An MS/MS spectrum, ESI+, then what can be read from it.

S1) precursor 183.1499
156.138 (100, C9H18NO+ loss of HCN), 183.148 (45, C10H19N2O+ (precursor)), 159.966 (34), 97.968 (17), 157.144 (13), 131.971 (13), 81.073 (8), 123.118 (8, C9H15+ loss of CH4N2O), 85.066 (7, C5H9O+ loss of C5H10N2), 95.085 (7, C7H11+ loss of C3H8N2O), 140.039 (6), 89.939 (5), 178.998 (5)
Assignment: Composition C10H19N2O+; not identified further. Retention time: 163 s.

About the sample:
Instrument: maXis
Run type: blank
Method: RP C18 LC-MS/MS positive, maXis qTOF
Dataset: AMG 500 antibiotics 09222016
Tags: Fecal, American Gut, antibiotic
MassIVE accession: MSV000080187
